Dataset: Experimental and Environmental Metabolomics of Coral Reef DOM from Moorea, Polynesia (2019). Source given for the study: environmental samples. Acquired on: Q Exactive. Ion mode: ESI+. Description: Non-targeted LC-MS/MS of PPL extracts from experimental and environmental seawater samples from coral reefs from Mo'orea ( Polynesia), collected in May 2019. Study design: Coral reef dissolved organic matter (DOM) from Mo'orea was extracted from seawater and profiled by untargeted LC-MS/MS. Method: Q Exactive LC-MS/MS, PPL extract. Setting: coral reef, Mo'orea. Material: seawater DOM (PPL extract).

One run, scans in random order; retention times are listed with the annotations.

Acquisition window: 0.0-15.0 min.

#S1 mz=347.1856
# dominant [>33%]
347.187 [C20H27O5+ (precursor)]
# intermediate [8-33%]
107.086 [C8H11+] 171.117 [C13H15+ (C7H12O5 lost)] 227.107 [C15H15O2+ (C5H12O3 lost)] 241.159 [C17H21O+ (C3H6O4 lost)] 269.155 [C18H21O2+ (C2H6O3 lost)] 283.170 [C19H23O2+ (CH2O2 + H2O lost)] 291.123 [C16H19O5+ (C4H8 lost)] 301.181 [C19H25O3+ (CH2O2 lost)] 329.176
Result: The ion is C20H27O5+. (p = 1.00). tR 489 s.

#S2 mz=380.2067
# dominant [>33%]
285.149 [C18H21O3+ (C2H9NO3 lost)] 299.165 [C19H23O3+ (CH7NO3 lost)] 317.174 [C19H25O4+ (CH5NO2 lost)] 331.154 [C19H23O5+ (CH7NO lost)] 345.170 [C20H25O5+ (H2O + NH3 lost)] 363.181 [C20H27O6+ (NH3 lost)]
# intermediate [8-33%]
257.154 [C17H21O2+ (C3H9NO4 lost)] 303.159 [C18H23O4+ (C2H7NO2 lost)] 313.144 [C19H21O4+ (CH9NO2 lost)] 327.159 [C20H23O4+ (2 H2O + NH3 lost)]
Result: C20H30NO6+; most likely C20H26O6 as [M+NH4]+. No structure assigned. (p = 0.97). tR 467 s.

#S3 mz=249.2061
# dominant [>33%]
115.112 [C7H15O+ (C6H14O3 lost)] 117.091 [C6H13O2+ (C7H16O2 lost)] 173.154 [C10H21O2+ (C3H8O2 lost)]
# intermediate [8-33%]
97.101 [C7H13+ (C6H16O4 lost)] 175.112 189.091 189.127 203.143 217.087 231.138
Result: C13H29O4+; most likely C13H28O4 as [M+H]+. No structure assigned. (p = 0.99). tR 495 s.

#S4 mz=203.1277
# dominant [>33%]
83.086 [C6H11+ (C4H8O4 lost)] 111.081 [C7H11O+ (C3H8O3 lost)] 139.075 [C8H11O2+ (C2H8O2 lost)] 157.086 [C8H13O3+ (C2H6O lost)] 189.112 [C9H17O4+ (CH2 lost)]
# intermediate [8-33%]
111.044 [C6H7O2+ (C4H12O2 lost)] 115.075 [C6H11O2+ (C4H8O2 lost)] 143.070 [C7H11O3+ (C3H8O lost)] 143.107 [C8H15O2+ (C2H4O2 lost)] 171.102 [C9H15O3+ (CH4O lost)]
Result: C10H19O4+; most likely C10H18O4 as [M+H]+. No structure assigned. Likely class: Fatty Acyls. (p = 0.98). tR 502 s.
Possible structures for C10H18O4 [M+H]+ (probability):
- 8-ethoxy-8-oxooctanoic acid, CCOC(=O)CCCCCCC(=O)O 18%
- Dimethyl suberate, COC(=O)CCCCCCC(=O)OC 13%
- Sebacic acid, O=C(O)CCCCCCCCC(=O)O 9%
- COC(=O)CCCCCCCC(=O)O 8%
- not listed 52%

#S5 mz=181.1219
# dominant [>33%]
181.122 [C11H17O2+ (precursor)]
# intermediate [8-33%]
107.086 [C8H11+ (C3H6O2 lost)] 121.101 [C9H13+ (C2H4O2 lost)] 135.117 [C10H15+ (CH2O2 lost)] 163.112 [C11H15O+ (H2O lost)]
# minor [<8%]
93.070 [C7H9+ (C4H8O2 lost)] 95.086 [C7H11+ (C4H6O2 lost)] 125.060 [C7H9O2+ (C4H8 lost)] 139.076 [C8H11O2+ (C3H6 lost)] 145.101 [C11H13+ (2 H2O lost)]
Result: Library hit: Dihydroactinidiolide; C11H16O2; [M+H]+; CC1(C)CCCC2(C)OC(=O)C=C12. tR 478 s.

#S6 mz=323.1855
# dominant [>33%]
245.154 [C16H21O2+ (C2H6O3 lost)] 273.149 [C17H21O3+ (CH6O2 lost)]
# intermediate [8-33%]
105.070 [C8H9+] 119.086 [C9H11+] 145.101 [C11H13+ (C7H14O5 lost)] 157.101 [C12H13+ (C6H14O5 lost)] 189.091 [C12H13O2+ (C6H14O3 lost)] 227.143 [C16H19O+ (C2H8O4 lost)] 255.138 [C17H19O2+ (CH8O3 lost)] 305.175 [C18H25O4+ (H2O lost)]
Result: C18H27O5+; most likely C18H26O5 as [M+H]+. No structure assigned. (p = 0.89). tR 494 s.

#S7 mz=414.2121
# dominant [>33%]
287.128 [C17H19O4+ (C3H13NO4 lost)] 301.144 [C18H21O4+ (C2H11NO4 lost)] 305.139 [C17H21O5+ (C3H11NO3 lost)] 319.155 [C18H23O5+ (C2H9NO3 lost)] 333.170 [C19H25O5+ (CH7NO3 lost)] 347.149 [C19H23O6+ (CH9NO2 lost)] 351.180 [C19H27O6+ (CH5NO2 lost)] 365.160 [C19H25O7+ (CH7NO lost)] 379.175 [C20H27O7+ (H2O + NH3 lost)] 397.189
Result: The ion is C20H32NO8+. (p = 1.00). tR 475 s.

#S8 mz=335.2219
# dominant [>33%]
173.133 [C13H17+ (C7H14O4 lost)] 205.122 [C13H17O2+ (C7H14O2 lost)] 219.138 [C14H19O2+ (C6H12O2 lost)] 243.138 299.200 [C20H27O2+ (2 H2O lost)] 305.211 [C19H29O3+ (CH2O lost)] 317.211 [C20H29O3+ (H2O lost)] 335.221 [C20H31O4+ (precursor)]
# intermediate [8-33%]
95.086 [C7H11+] 217.123 [C14H17O2+ (C6H14O2 lost)]
Result: The ion is C20H31O4+. (p = 1.00). tR 490 s.

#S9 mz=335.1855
# dominant [>33%]
145.101 [C11H13+ (C8H14O5 lost)] 159.117 [C12H15+ (C7H12O5 lost)] 171.117 [C13H15+ (C6H12O5 lost)] 187.112 [C13H15O+ (C6H12O4 lost)] 229.123 [C15H17O2+ (C4H10O3 lost)] 257.154 [C17H21O2+ (C2H6O3 lost)] 289.180 [C18H25O3+ (CH2O2 lost)] 303.159 [C18H23O4+ (CH4O lost)] 317.175 [C19H25O4+ (H2O lost)] 335.186 [C19H27O5+ (precursor)]
Result: The ion is C19H27O5+. (p = 1.00). tR 505 s.

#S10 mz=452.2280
# dominant [>33%]
311.165 [C20H23O3+ (C3H11NO5 lost)] 339.159 [C21H23O4+ (C2H11NO4 lost)] 357.170 [C21H25O5+ (C2H9NO3 lost)] 371.186 [C22H27O5+ (CH7NO3 lost)] 385.165 [C22H25O6+ (CH9NO2 lost)] 389.198 399.176 403.179 417.190 [C23H29O7+ (H2O + NH3 lost)] 435.206
Result: C23H34NO8+; most likely C23H30O8 as [M+NH4]+. No structure assigned. (p = 0.97). tR 466 s.

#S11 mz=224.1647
# dominant [>33%]
206.154 [C13H20NO+ (H2O lost)] 224.165 [C13H22NO2+ (precursor)]
# intermediate [8-33%]
164.107 [C10H14NO+ (C3H8O lost)]
# minor [<8%]
138.091 [C8H12NO+ (C5H10O lost)] 152.107 [C9H14NO+ (C4H8O lost)] 163.099 178.123 [C11H16NO+ (C2H6O lost)]
Result: C13H22NO2+; most likely C13H21NO2 as [M+H]+. No structure assigned. (p = 0.85). tR 501 s.

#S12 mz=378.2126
# dominant [>33%]
111.044 [C6H7O2+] 129.055 [C6H9O3+] 143.070 [C7H11O3+] 161.081 [C7H13O4+] 201.112 [C10H17O4+ (C7H15NO4 lost)] 215.128 [C11H19O4+ (C6H13NO4 lost)]
# intermediate [8-33%]
101.060 [C5H9O2+] 115.075 [C6H11O2+] 183.102 [C10H15O3+ (C7H17NO5 lost)] 361.159
Result: C17H32NO8+; most likely C17H28O8 as [M+NH4]+. No structure assigned. (p = 0.98). tR 484 s.
Possible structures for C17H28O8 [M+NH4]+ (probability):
- COC(=O)CCCCC(=O)OCCCCOC(=O)CCCCC(=O)O (in silico) 7%
- O=C(O)CCCCCC(=O)OCCCCOC(=O)CCCCC(=O)O (in silico) 4%
- not listed 89%

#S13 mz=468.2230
# dominant [>33%]
107.086 [C8H11+] 313.144 355.154 [C21H23O5+ (C2H11NO4 lost)] 373.165 [C21H25O6+ (C2H9NO3 lost)] 401.156 405.192 [C22H29O7+ (CH5NO2 lost)] 415.218 419.170 [C22H27O8+ (CH7NO lost)] 433.179 451.195
Result: C23H34NO9+; most likely C23H30O9 as [M+NH4]+. No structure assigned. (p = 0.96). tR 470 s.

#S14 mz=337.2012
# dominant [>33%]
151.076 [C9H11O2+ (C10H18O3 lost)] 235.133 [C14H19O3+ (C5H10O2 lost)] 337.201 [C19H29O5+ (precursor)]
# intermediate [8-33%]
97.029 [C5H5O2+] 171.117 [C13H15+ (C6H14O5 lost)] 189.128 [C13H17O+ (C6H12O4 lost)] 207.138 [C13H19O2+ (C6H10O3 lost)] 217.123 [C14H17O2+ (C5H12O3 lost)] 259.133 [C16H19O3+ (C3H10O2 lost)] 319.154
Result: The ion is C19H29O5+. (p = 1.00). tR 455 s.

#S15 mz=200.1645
# dominant [>33%]
81.070 [C6H9+ (C5H13NO2 lost)] 85.065 [C5H9O+ (C6H13NO lost)] 95.086 [C7H11+ (C4H11NO2 lost)] 147.117 [C11H15+ (2 H2O + NH3 lost)] 165.128 [C11H17O+ (H2O + NH3 lost)]
# intermediate [8-33%]
105.070 [C8H9+ (C3H13NO2 lost)] 119.086 [C9H11+ (C2H11NO2 lost)] 121.101 [C9H13+ (C2H9NO2 lost)] 123.117 [C9H15+ (C2H7NO2 lost)] 183.138 [C11H19O2+ (NH3 lost)]
Result: The ion is C11H22NO2+. (p = 0.96). tR 465 s.

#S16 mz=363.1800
# dominant [>33%]
133.101 [C10H13+] 197.133 [C15H17+ (C5H10O6 lost)] 225.128 [C16H17O+ (C4H10O5 lost)] 243.138 [C16H19O2+ (C4H8O4 lost)] 257.154 [C17H21O2+ (C3H6O4 lost)] 285.149 [C18H21O3+ (C2H6O3 lost)] 299.164 [C19H23O3+ (CH2O2 + H2O lost)] 303.160 [C18H23O4+ (C2H4O2 lost)] 345.170 [C20H25O5+ (H2O lost)] 363.181 [C20H27O6+ (precursor)]
Result: The ion is C20H27O6+. (p = 1.00). tR 478 s.

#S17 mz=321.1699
# dominant [>33%]
95.049 [C6H7O+] 215.107 [C14H15O2+ (C4H10O3 lost)] 229.123 [C15H17O2+ (C3H8O3 lost)] 243.139 [C16H19O2+ (C2H6O3 lost)] 257.118 [C16H17O3+ (C2H8O2 lost)] 303.160 [C18H23O4+ (H2O lost)] 321.170 [C18H25O5+ (precursor)]
# intermediate [8-33%]
173.096 [C12H13O+ (C6H12O4 lost)] 261.149 [C16H21O3+ (C2H4O2 lost)] 289.144 [C17H21O4+ (CH4O lost)]
Result: The ion is C18H25O5+. (p = 0.99). tR 461 s.

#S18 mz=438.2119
# dominant [>33%]
241.123 [C16H17O2+ (C6H15NO6 lost)] 283.134 325.145 343.156 371.150 [C21H23O6+ (CH9NO2 lost)] 375.182 389.160 [C21H25O7+ (CH7NO lost)] 403.176 [C22H27O7+ (H2O + NH3 lost)] 403.215 421.185
Result: C22H32NO8+; most likely C22H28O8 as [M+NH4]+. No structure assigned. (p = 0.96). tR 467 s.

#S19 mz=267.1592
# dominant [>33%]
193.122 [C12H17O2+ (C3H6O2 lost)] 207.138 [C13H19O2+ (C2H4O2 lost)] 217.123 [C14H17O2+ (CH6O2 lost)] 235.133 [C14H19O3+ (CH4O lost)] 267.159 [C15H23O4+ (precursor)]
# intermediate [8-33%]
97.065 [C6H9O+ (C9H14O3 lost)] 123.081 [C8H11O+ (C7H12O3 lost)] 151.112 [C10H15O+ (C5H8O3 lost)] 189.128 [C13H17O+ (C2H6O3 lost)] 249.149 [C15H21O3+ (H2O lost)]
Result: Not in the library, but it fragments like Methyl jasmonate (CCC=CCC1C(=O)CCC1CC(=O)OC) offset by +42.0106 = +C2H2O. Ion C15H23O4+, neutral C15H22O4. The scaffold is a hypothesis. tR 472 s.

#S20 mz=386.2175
# dominant [>33%]
203.107 [C13H15O2+ (C6H17NO5 lost)] 206.154 [C13H20NO+ (C6H12O6 lost)] 224.165 [C13H22NO2+ (C6H10O5 lost)] 273.149 [C17H21O3+ (C2H11NO4 lost)] 277.107 291.159 [C17H23O4+ (C2H9NO3 lost)] 319.154 [C18H23O5+ (CH9NO2 lost)] 337.128 337.165 [C18H25O6+ (CH7NO lost)] 351.181 [C19H27O6+ (H2O + NH3 lost)]
Result: The ion is C19H32NO7+. (p = 0.97). tR 482 s.

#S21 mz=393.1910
# dominant [>33%]
227.107 [C15H15O2+ (C6H14O5 lost)] 255.138 [C17H19O2+ (C4H10O5 lost)] 269.155 [C18H21O2+ (C3H8O5 lost)] 297.149 [C19H21O3+ (C2H8O4 lost)] 315.160 [C19H23O4+ (C2H6O3 lost)] 329.175 [C20H25O4+ (CH2O2 + H2O lost)] 343.155 [C20H23O5+ (CH6O2 lost)] 361.166 [C20H25O6+ (CH4O lost)] 375.178 393.192 [C21H29O7+ (precursor)]
Result: The ion is C21H29O7+. (p = 1.00). tR 464 s.

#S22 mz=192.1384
# dominant [>33%]
119.049 [C8H7O+ (piece *C(=O)c1cccc(C)c1)] 192.138 [C12H18NO+ (precursor)]
# intermediate [8-33%]
100.076 [C5H10NO+ (piece *C(=O)N(CC)CC)]
Result: DEET, CCN(CC)C(=O)c1cccc(C)c1; C12H17NO, [M+H]+. No standard was run. (p = 0.94). tR 455 s.
Possible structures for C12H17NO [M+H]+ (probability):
- DEET, CCN(CC)C(=O)c1cccc(C)c1 94%
- not listed 6%

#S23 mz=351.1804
# dominant [>33%]
145.101 [C11H13+] 189.128 [C13H17O+ (C6H10O5 lost)] 199.112 [C14H15O+ (C5H12O5 lost)] 213.128 [C15H17O+ (C4H10O5 lost)] 231.138 [C15H19O2+ (C4H8O4 lost)] 273.149 [C17H21O3+ (C2H6O3 lost)] 301.144 [C18H21O4+ (CH6O2 lost)] 333.170 [C19H25O5+ (H2O lost)] 333.207 351.181 [C19H27O6+ (precursor)]
Result: The ion is C19H27O6+. (p = 1.00). tR 468 s.

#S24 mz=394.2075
# dominant [>33%]
87.044 [C4H7O2+] 101.060 [C5H9O2+] 119.070 [C5H11O3+] 155.070 [C8H11O3+] 173.081 [C8H13O4+] 205.107 [C9H17O5+ (C8H15NO4 lost)]
# intermediate [8-33%]
187.097 [C9H15O4+] 259.117 [C12H19O6+ (C5H13NO3 lost)] 291.144 [C13H23O7+ (C4H9NO2 lost)] 359.186
Result: C17H32NO9+; most likely C17H28O9 as [M+NH4]+. No structure assigned. (p = 1.00). tR 458 s.

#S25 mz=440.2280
# dominant [>33%]
313.144 [C19H21O4+ (C3H13NO4 lost)] 327.160 [C20H23O4+ (C2H11NO4 lost)] 345.170 [C20H25O5+ (C2H9NO3 lost)] 359.186 [C21H27O5+ (CH7NO3 lost)] 373.165 [C21H25O6+ (CH9NO2 lost)] 377.198 387.180 [C22H27O6+ (2 H2O + NH3 lost)] 391.176 [C21H27O7+ (CH7NO lost)] 405.191 [C22H29O7+ (H2O + NH3 lost)] 423.212
Result: C22H34NO8+; most likely C22H30O8 as [M+NH4]+. No structure assigned. (p = 0.96). tR 456 s.

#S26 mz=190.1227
# dominant [>33%]
105.034 [C7H5O+ (C5H11N lost)] 190.123 [C12H16NO+ (precursor)]
# intermediate [8-33%]
119.049 [C8H7O+ (C4H9N lost)] 175.108
Result: The ion is C12H16NO+. (p = 1.00). tR 478 s.

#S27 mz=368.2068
# dominant [>33%]
287.164 [C18H23O3+ (CH7NO3 lost)] 305.175 [C18H25O4+ (CH5NO2 lost)] 333.170 [C19H25O5+ (H2O + NH3 lost)] 351.181 [C19H27O6+ (NH3 lost)]
# intermediate [8-33%]
245.154 [C16H21O2+ (C3H9NO4 lost)] 255.138 [C17H19O2+ (C2H11NO4 lost)] 273.149 [C17H21O3+ (C2H9NO3 lost)] 301.144 [C18H21O4+ (CH9NO2 lost)] 315.159 [C19H23O4+ (2 H2O + NH3 lost)] 319.154 [C18H23O5+ (CH7NO lost)]
Result: C19H30NO6+; most likely C19H26O6 as [M+NH4]+. No structure assigned. (p = 0.96). tR 464 s.

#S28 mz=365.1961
# dominant [>33%]
119.086 [C9H11+] 145.101 [C11H13+] 157.101 [C12H13+] 217.123 [C14H17O2+ (C6H12O4 lost)] 227.107 287.164 [C18H23O3+ (C2H6O3 lost)] 301.180 [C19H25O3+ (CH2O2 + H2O lost)] 329.175 [C20H25O4+ (2 H2O lost)] 347.186 [C20H27O5+ (H2O lost)] 365.196 [C20H29O6+ (precursor)]
Result: The ion is C20H29O6+. (p = 1.00). tR 491 s.

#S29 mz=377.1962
# dominant [>33%]
81.070 [C6H9+] 299.165 [C19H23O3+ (C2H6O3 lost)] 359.186 [C21H27O5+ (H2O lost)] 377.197 [C21H29O6+ (precursor)]
# intermediate [8-33%]
107.086 [C8H11+] 133.101 [C10H13+] 161.096 [C11H13O+] 175.112 [C12H15O+] 211.113 [C15H15O+ (C6H14O5 lost)] 313.181 [C20H25O3+ (CH2O2 + H2O lost)]
Result: The ion is C21H29O6+. (p = 1.00). tR 471 s.

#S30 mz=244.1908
# dominant [>33%]
212.165 [C12H22NO2+ (CH4O lost)]
# intermediate [8-33%]
149.133 [C11H17+ (C2H9NO3 lost)] 166.159 [C11H20N+ (C2H6O3 lost)] 167.143 [C11H19O+ (C2H7NO2 lost)] 194.154 [C12H20NO+ (CH6O2 lost)]
# minor [<8%]
81.070 [C6H9+ (C7H17NO3 lost)] 83.086 [C6H11+ (C7H15NO3 lost)] 93.070 [C7H9+ (C6H17NO3 lost)] 107.086 [C8H11+ (C5H15NO3 lost)] 159.117 [C12H15+ (CH11NO3 lost)]
Result: C13H26NO3+; most likely C13H25NO3 as [M+H]+. No structure assigned. (p = 1.00). tR 503 s.

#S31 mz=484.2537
# dominant [>33%]
192.138 [C12H18NO+] 343.154 371.188 375.142 389.157 417.145 435.153 449.177
# intermediate [8-33%]
329.139 435.205
Result: The ion is C24H38NO9+. (p = 0.99). tR 474 s.

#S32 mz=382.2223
# dominant [>33%]
231.138 [C15H19O2+ (C5H13NO4 lost)] 269.154 [C18H21O2+ (C2H11NO4 lost)] 287.164 [C18H23O3+ (C2H9NO3 lost)] 301.180 [C19H25O3+ (CH7NO3 lost)] 315.159 [C19H23O4+ (CH9NO2 lost)] 319.191 [C19H27O4+ (CH5NO2 lost)] 329.175 [C20H25O4+ (2 H2O + NH3 lost)] 347.186 [C20H27O5+ (H2O + NH3 lost)] 365.159 365.197 [C20H29O6+ (NH3 lost)]
Result: C20H32NO6+; most likely C20H28O6 as [M+NH4]+. No structure assigned. (p = 0.98). tR 485 s.
